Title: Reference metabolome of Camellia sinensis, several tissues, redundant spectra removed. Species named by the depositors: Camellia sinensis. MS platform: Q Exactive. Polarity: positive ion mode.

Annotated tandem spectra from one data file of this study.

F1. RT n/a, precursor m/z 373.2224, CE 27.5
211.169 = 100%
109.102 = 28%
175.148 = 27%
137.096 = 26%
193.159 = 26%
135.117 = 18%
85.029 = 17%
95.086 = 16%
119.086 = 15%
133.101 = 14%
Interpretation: C19H33O7+; most likely C19H32O7 as [M+H]+. No structure assigned. Likely class: Fatty Acyls. Confidence 0.98.
Peak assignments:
  211.169: C13H23O2+
  193.159: C13H21O+
  175.148: C13H19+
  137.096: C9H13O+
  135.117: C10H15+
  133.101: C10H13+
  119.086: C9H11+
  109.102: C8H13+
  95.086: C7H11+
  85.029: C4H5O2+

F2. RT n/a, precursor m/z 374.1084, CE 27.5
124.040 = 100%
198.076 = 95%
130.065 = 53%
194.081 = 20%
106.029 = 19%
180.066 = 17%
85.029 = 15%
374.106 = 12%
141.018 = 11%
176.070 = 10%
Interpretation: Ion formula C15H20NO10+; adduct and structure open. Likely class: Organooxygen compounds. Confidence 1.00.
Peak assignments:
  374.106: C15H20NO10+ precursor
  198.076: C9H12NO4+
  194.081: C10H12NO3+
  180.066: C9H10NO3+
  176.070: C10H10NO2+
  141.018: C6H5O4+
  130.065: C9H8N+
  124.040: C6H6NO2+
  106.029: C6H4NO+
  85.029: C4H5O2+

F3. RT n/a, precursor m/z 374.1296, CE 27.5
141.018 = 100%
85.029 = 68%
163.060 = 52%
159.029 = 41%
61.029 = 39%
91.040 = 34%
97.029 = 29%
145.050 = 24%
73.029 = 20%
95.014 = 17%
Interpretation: C12H24NO12+; most likely C12H20O12 as [M+NH4]+. No structure assigned. Confidence 0.95.
Peak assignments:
  163.060: C6H11O5+
  159.029: C6H7O5+
  145.050: C6H9O4+
  141.018: C6H5O4+
  97.029: C5H5O2+
  95.014: C5H3O2+
  91.040: C3H7O3+
  85.029: C4H5O2+
  73.029: C3H5O2+
  61.029: C2H5O2+

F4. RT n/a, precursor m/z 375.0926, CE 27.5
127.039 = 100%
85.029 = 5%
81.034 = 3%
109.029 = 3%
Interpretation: Ion formula C15H19O11+; adduct and structure open. Confidence 1.00.
Peak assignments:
  127.039: C6H7O3+
  85.029: C4H5O2+

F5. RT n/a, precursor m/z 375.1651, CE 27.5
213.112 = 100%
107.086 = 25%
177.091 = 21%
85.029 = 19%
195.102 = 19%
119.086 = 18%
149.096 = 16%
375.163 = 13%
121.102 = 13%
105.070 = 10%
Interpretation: C17H27O9+; most likely C17H26O9 as [M+H]+. No structure assigned. Confidence 0.96.
Peak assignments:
  375.163: C17H27O9+ precursor
  213.112: C11H17O4+
  195.102: C11H15O3+
  177.091: C11H13O2+
  149.096: C10H13O+
  121.102: C9H13+
  119.086: C9H11+
  107.086: C8H11+
  105.070: C8H9+
  85.029: C4H5O2+

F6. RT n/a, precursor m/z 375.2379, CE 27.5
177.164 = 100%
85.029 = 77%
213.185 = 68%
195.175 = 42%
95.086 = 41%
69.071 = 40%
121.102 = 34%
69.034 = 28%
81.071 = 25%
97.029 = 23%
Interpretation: Ion formula C19H35O7+; adduct and structure open. Confidence 1.00.
Peak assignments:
  213.185: C13H25O2+
  195.175: C13H23O+
  177.164: C13H21+
  121.102: C9H13+
  97.029: C5H5O2+
  95.086: C7H11+
  85.029: C4H5O2+
  81.071: C6H9+
  69.071: C5H9+
  69.034: C4H5O+

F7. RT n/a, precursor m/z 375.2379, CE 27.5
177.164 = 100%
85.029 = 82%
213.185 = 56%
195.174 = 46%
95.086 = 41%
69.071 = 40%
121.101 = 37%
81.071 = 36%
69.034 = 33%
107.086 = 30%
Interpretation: Ion formula C19H35O7+; adduct and structure open. Confidence 1.00.
Peak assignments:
  213.185: C13H25O2+
  195.174: C13H23O+
  177.164: C13H21+
  121.101: C9H13+
  107.086: C8H11+
  95.086: C7H11+
  85.029: C4H5O2+
  81.071: C6H9+
  69.071: C5H9+
  69.034: C4H5O+

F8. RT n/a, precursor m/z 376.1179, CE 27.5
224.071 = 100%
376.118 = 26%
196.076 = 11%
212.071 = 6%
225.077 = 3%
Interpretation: Ion formula C22H18NO5+; adduct and structure open. Confidence 0.97.
Peak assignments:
  376.118: C22H18NO5+ precursor
  224.071: C14H10NO2+
  212.071: C13H10NO2+
  196.076: C13H10NO+

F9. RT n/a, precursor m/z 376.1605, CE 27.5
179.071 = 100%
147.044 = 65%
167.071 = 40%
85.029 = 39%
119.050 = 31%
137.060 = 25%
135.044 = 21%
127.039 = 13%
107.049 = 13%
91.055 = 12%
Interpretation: C16H26NO9+; most likely C16H22O9 as [M+NH4]+. No structure assigned. Confidence 0.96.
Ranked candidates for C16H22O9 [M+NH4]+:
  COc1cc(C2OC3OC(CO)C(O)C(O)C3OC2CO)ccc1O, p=0.04
  COc1cc(C2OC2CO)ccc1OC1OC(CO)C(O)C(O)C1O (in silico), p=0.04
  COc1cc(C2OC3C(OC2CO)OC(CO)C(O)C3O)ccc1O, p=0.03
  not listed, p=0.89
Peak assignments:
  179.071: C10H11O3+
  167.071: C9H11O3+
  147.044: C9H7O2+
  137.060: C8H9O2+
  135.044: C8H7O2+
  127.039: C6H7O3+
  119.050: C8H7O+
  107.049: C7H7O+
  91.055: C7H7+
  85.029: C4H5O2+

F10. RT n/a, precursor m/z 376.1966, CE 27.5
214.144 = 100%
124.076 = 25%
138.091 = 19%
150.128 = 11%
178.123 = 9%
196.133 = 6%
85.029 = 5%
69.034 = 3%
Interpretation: Ion formula C17H30NO8+; adduct and structure open. Confidence 0.99.
Peak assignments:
  214.144: C11H20NO3+
  196.133: C11H18NO2+
  178.123: C11H16NO+
  150.128: C10H16N+
  138.091: C8H12NO+
  124.076: C7H10NO+
  85.029: C4H5O2+

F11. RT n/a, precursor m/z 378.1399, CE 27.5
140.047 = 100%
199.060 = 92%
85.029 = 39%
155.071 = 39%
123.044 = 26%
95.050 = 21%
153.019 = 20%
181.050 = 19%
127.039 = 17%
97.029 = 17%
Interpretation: C15H24NO10+; most likely C15H20O10 as [M+NH4]+. No structure assigned. Likely class: Tannins. Confidence 0.96.
Ranked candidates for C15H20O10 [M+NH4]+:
  Benzoic acid + 1O, 2MeO, O-Hex, COc1cc(C(=O)OC2OC(CO)C(O)C(O)C2O)cc(OC)c1O, p=0.19
  Glucosyringic acid, COc1cc(C(=O)O)cc(OC)c1OC1OC(CO)C(O)C(O)C1O, p=0.15
  not listed, p=0.66
Peak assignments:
  199.060: C9H11O5+
  181.050: C9H9O4+
  155.071: C8H11O3+
  153.019: C7H5O4+
  140.047: C7H8O3+•
  127.039: C6H7O3+
  123.044: C7H7O2+
  97.029: C5H5O2+
  95.050: C6H7O+
  85.029: C4H5O2+

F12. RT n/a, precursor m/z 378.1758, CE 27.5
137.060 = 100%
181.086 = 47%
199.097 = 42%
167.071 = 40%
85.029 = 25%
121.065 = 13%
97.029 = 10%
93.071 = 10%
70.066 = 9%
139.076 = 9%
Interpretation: Ion formula C16H28NO9+; adduct and structure open. Confidence 1.00.
Peak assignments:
  199.097: C10H15O4+
  181.086: C10H13O3+
  167.071: C9H11O3+
  139.076: C8H11O2+
  137.060: C8H9O2+
  121.065: C8H9O+
  97.029: C5H5O2+
  93.071: C7H9+
  85.029: C4H5O2+

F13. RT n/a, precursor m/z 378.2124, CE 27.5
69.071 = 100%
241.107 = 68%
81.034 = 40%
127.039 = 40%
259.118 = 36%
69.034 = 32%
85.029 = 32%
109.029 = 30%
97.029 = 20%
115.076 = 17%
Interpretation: C17H32NO8+; most likely C17H28O8 as [M+NH4]+. No structure assigned. Confidence 0.99.
Peak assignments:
  259.118: C12H19O6+
  127.039: C6H7O3+
  115.076: C6H11O2+
  109.029: C6H5O2+
  97.029: C5H5O2+
  85.029: C4H5O2+
  81.034: C5H5O+
  69.071: C5H9+
  69.034: C4H5O+

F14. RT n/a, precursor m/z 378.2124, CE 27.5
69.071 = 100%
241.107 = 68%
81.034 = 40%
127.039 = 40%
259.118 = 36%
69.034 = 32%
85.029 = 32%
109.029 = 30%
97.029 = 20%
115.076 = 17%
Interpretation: C17H32NO8+; most likely C17H28O8 as [M+NH4]+. No structure assigned. Confidence 0.99.
Peak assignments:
  259.118: C12H19O6+
  127.039: C6H7O3+
  115.076: C6H11O2+
  109.029: C6H5O2+
  97.029: C5H5O2+
  85.029: C4H5O2+
  81.034: C5H5O+
  69.071: C5H9+
  69.034: C4H5O+

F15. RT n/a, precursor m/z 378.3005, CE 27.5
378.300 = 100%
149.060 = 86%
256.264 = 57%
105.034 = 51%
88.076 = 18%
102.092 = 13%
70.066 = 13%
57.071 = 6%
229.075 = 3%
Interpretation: Ion formula C23H40NO3+; adduct and structure open. Confidence 0.95.
Peak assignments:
  378.300: C23H40NO3+ precursor
  256.264: C16H34NO+
  149.060: C9H9O2+
  105.034: C7H5O+
  102.092: C5H12NO+
  88.076: C4H10NO+
  70.066: C4H8N+
  57.071: C4H9+

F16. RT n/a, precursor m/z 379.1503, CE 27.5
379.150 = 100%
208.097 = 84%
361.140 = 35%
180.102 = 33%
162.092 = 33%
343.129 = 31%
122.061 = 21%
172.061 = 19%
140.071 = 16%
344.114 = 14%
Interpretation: Ion formula C18H23N2O7+; adduct and structure open. Confidence 1.00.
Peak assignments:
  379.150: C18H23N2O7+ precursor
  361.140: C18H21N2O6+ (H2O lost)
  344.114: C18H18NO6+ (H2O + NH3 lost)
  343.129: C18H19N2O5+ (2 H2O lost)
  208.097: C11H14NO3+
  180.102: C10H14NO2+
  172.061: C7H10NO4+
  162.092: C10H12NO+
  140.071: C7H10NO2+
  122.061: C7H8NO+

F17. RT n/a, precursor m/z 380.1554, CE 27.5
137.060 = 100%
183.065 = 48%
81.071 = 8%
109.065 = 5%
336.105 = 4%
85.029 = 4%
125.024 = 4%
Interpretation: C15H26NO10+; most likely C15H22O10 as [M+NH4]+. No structure assigned. Confidence 0.98.
Ranked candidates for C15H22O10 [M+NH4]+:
  Antirrhinoside, CC12OC1C(O)C1(O)C=COC(OC3OC(CO)C(O)C(O)C3O)C12, p=0.07
  catalpol, OCC1OC(OC2OC=CC3C(O)C4OC4(CO)C23)C(O)C(O)C1O, p=0.05
  not listed, p=0.88
Peak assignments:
  183.065: C9H11O4+
  137.060: C8H9O2+
  109.065: C7H9O+
  81.071: C6H9+

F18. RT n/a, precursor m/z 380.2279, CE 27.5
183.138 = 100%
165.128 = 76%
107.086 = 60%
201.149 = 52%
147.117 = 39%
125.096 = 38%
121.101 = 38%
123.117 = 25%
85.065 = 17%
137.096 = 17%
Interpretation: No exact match. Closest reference: a known compound, CC(=O)CCC1=C(C)C(OC2OC(CO)C(O)C(O)C2O)C(O)CC1(C)C ([M+NH4]+ 406.2435), shifted by -26.0157 (-C2H2). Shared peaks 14, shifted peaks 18. Likely C17H30O8, observed as [M+NH4]+. Reads as C2H2 fewer. The formula is firmer than the structure.
Peak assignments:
  201.149: C11H21O3+
  183.138: C11H19O2+
  165.128: C11H17O+
  147.117: C11H15+
  125.096: C8H13O+
  123.117: C9H15+
  121.101: C9H13+
  107.086: C8H11+

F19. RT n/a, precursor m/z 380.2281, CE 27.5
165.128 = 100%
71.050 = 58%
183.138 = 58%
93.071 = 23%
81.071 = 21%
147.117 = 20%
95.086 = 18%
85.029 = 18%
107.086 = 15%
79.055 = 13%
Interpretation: C17H34NO8+; most likely C17H30O8 as [M+NH4]+. No structure assigned. Confidence 0.96.
Peak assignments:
  183.138: C11H19O2+
  165.128: C11H17O+
  147.117: C11H15+
  107.086: C8H11+
  95.086: C7H11+
  93.071: C7H9+
  85.029: C4H5O2+
  81.071: C6H9+
  79.055: C6H7+
  71.050: C4H7O+

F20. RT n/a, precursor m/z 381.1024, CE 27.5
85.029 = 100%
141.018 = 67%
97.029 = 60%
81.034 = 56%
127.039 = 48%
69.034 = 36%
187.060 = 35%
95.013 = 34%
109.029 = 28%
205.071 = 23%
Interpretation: Ion formula C14H21O12+; adduct and structure open. Confidence 1.00.
Peak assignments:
  205.071: C8H13O6+
  187.060: C8H11O5+
  141.018: C6H5O4+
  127.039: C6H7O3+
  109.029: C6H5O2+
  97.029: C5H5O2+
  95.013: C5H3O2+
  85.029: C4H5O2+
  81.034: C5H5O+
  69.034: C4H5O+

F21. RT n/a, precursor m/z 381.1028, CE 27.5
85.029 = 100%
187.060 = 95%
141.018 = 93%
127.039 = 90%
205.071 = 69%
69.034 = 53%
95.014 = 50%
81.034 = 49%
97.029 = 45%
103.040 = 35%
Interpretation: Ion formula C14H21O12+; adduct and structure open. Confidence 1.00.
Peak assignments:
  205.071: C8H13O6+
  187.060: C8H11O5+
  141.018: C6H5O4+
  127.039: C6H7O3+
  103.040: C4H7O3+
  97.029: C5H5O2+
  95.014: C5H3O2+
  85.029: C4H5O2+
  81.034: C5H5O+
  69.034: C4H5O+

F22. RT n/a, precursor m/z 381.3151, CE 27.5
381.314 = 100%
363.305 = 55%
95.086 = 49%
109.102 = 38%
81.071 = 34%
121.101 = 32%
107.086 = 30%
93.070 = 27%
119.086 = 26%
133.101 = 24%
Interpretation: Best ion formula, uncertain: C27H41O+. Confidence 0.76.
Peak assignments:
  381.314: C27H41O+ precursor
  363.305: C27H39+ (H2O lost)
  133.101: C10H13+
  121.101: C9H13+
  119.086: C9H11+
  109.102: C8H13+
  107.086: C8H11+
  95.086: C7H11+
  93.070: C7H9+
  81.071: C6H9+

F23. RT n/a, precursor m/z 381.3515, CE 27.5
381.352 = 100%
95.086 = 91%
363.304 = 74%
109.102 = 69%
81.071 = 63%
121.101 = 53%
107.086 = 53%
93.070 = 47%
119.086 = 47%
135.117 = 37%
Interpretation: Ion formula C28H45+; adduct and structure open. Confidence 0.98.
Peak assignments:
  381.352: C28H45+ precursor
  135.117: C10H15+
  121.101: C9H13+
  119.086: C9H11+
  109.102: C8H13+
  107.086: C8H11+
  95.086: C7H11+
  93.070: C7H9+
  81.071: C6H9+

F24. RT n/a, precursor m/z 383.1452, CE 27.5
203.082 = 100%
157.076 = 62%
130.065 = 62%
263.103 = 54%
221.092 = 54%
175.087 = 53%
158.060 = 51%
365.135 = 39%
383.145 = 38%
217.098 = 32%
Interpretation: C17H23N2O8+; most likely C17H22N2O8 as [M+H]+. No structure assigned. Confidence 0.93.
Peak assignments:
  383.145: C17H23N2O8+ precursor
  365.135: C17H21N2O7+ (H2O lost)
  263.103: C13H15N2O4+
  221.092: C11H13N2O3+
  217.098: C12H13N2O2+
  203.082: C11H11N2O2+
  175.087: C10H11N2O+
  158.060: C10H8NO+
  157.076: C10H9N2+
  130.065: C9H8N+

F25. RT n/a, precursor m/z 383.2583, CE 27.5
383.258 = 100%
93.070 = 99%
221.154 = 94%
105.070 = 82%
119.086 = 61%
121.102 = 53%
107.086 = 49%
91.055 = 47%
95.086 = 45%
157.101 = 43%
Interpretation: C25H35O3+; most likely C25H34O3 as [M+H]+. No structure assigned. Likely class: Prenol lipids. Confidence 0.74.
Ranked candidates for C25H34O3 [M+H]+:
  5,6-epoxy-3-hydroxy-5,6-dihydro-12'-apo-beta-caroten-12'-al, CC(C=O)=CC=CC=C(C)C=CC=C(C)C=CC12OC1(C)CC(O)CC2(C)C, p=0.25
  CC(C=O)=CC=CC=C(C)C=CC=C(C)C=C=C1C(C)(C)CC(O)CC1(C)O, p=0.04
  CC(C=CC=C(C)C=CC1=C(C)C(=O)C(O)CC1(C)C)=CC=CC=C(C)CO (in silico), p=0.03
  not listed, p=0.68
Peak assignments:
  383.258: C25H35O3+ precursor
  221.154: C14H21O2+
  157.101: C12H13+
  121.102: C9H13+
  119.086: C9H11+
  107.086: C8H11+
  105.070: C8H9+
  95.086: C7H11+
  93.070: C7H9+
  91.055: C7H7+

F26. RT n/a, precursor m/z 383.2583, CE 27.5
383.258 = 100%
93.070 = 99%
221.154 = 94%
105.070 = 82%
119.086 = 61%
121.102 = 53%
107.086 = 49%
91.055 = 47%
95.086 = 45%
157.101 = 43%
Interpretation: C25H35O3+; most likely C25H34O3 as [M+H]+. No structure assigned. Likely class: Prenol lipids. Confidence 0.74.
Ranked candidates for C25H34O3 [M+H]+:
  5,6-epoxy-3-hydroxy-5,6-dihydro-12'-apo-beta-caroten-12'-al, CC(C=O)=CC=CC=C(C)C=CC=C(C)C=CC12OC1(C)CC(O)CC2(C)C, p=0.25
  CC(C=O)=CC=CC=C(C)C=CC=C(C)C=C=C1C(C)(C)CC(O)CC1(C)O, p=0.04
  CC(C=CC=C(C)C=CC1=C(C)C(=O)C(O)CC1(C)C)=CC=CC=C(C)CO (in silico), p=0.03
  not listed, p=0.68
Peak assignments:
  383.258: C25H35O3+ precursor
  221.154: C14H21O2+
  157.101: C12H13+
  121.102: C9H13+
  119.086: C9H11+
  107.086: C8H11+
  105.070: C8H9+
  95.086: C7H11+
  93.070: C7H9+
  91.055: C7H7+

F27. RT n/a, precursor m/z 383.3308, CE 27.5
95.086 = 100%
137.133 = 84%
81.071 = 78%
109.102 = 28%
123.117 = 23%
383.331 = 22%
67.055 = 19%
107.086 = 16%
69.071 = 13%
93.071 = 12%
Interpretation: Ion formula C27H43O+; adduct and structure open. Confidence 1.00.
Peak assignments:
  383.331: C27H43O+ precursor
  137.133: C10H17+
  123.117: C9H15+
  109.102: C8H13+
  107.086: C8H11+
  95.086: C7H11+
  93.071: C7H9+
  81.071: C6H9+
  69.071: C5H9+
  67.055: C5H7+

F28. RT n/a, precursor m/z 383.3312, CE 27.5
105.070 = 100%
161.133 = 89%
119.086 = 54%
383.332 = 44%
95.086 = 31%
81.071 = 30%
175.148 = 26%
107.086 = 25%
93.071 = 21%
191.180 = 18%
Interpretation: Ion formula C27H43O+; adduct and structure open. Confidence 1.00.
Peak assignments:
  383.332: C27H43O+ precursor
  191.180: C14H23+
  175.148: C13H19+
  161.133: C12H17+
  119.086: C9H11+
  107.086: C8H11+
  105.070: C8H9+
  95.086: C7H11+
  93.071: C7H9+
  81.071: C6H9+

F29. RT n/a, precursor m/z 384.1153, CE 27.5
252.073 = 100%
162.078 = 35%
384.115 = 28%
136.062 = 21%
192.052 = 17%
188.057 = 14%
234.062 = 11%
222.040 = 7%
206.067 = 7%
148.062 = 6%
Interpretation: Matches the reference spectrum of S-N6-succinyladenosine. Formula C14H17N5O8, ion [M+H]+, structure O=C(O)CC(Nc1ncnc2c1ncn2C1OC(CO)C(O)C1O)C(=O)O.
Peak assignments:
  384.115: C14H18N5O8+ precursor
  252.073: C9H10N5O4+ (*n1cnc2c(NC(CC(=O)O)C(=O)O)ncnc21)
  188.057: C8H6N5O+
  162.078: C7H8N5+
  148.062: C6H6N5+
  136.062: C5H6N5+ protonated adenine

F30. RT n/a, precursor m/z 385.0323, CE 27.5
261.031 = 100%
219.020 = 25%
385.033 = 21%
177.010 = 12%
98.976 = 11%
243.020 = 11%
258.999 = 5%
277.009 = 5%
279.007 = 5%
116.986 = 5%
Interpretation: Unknown.
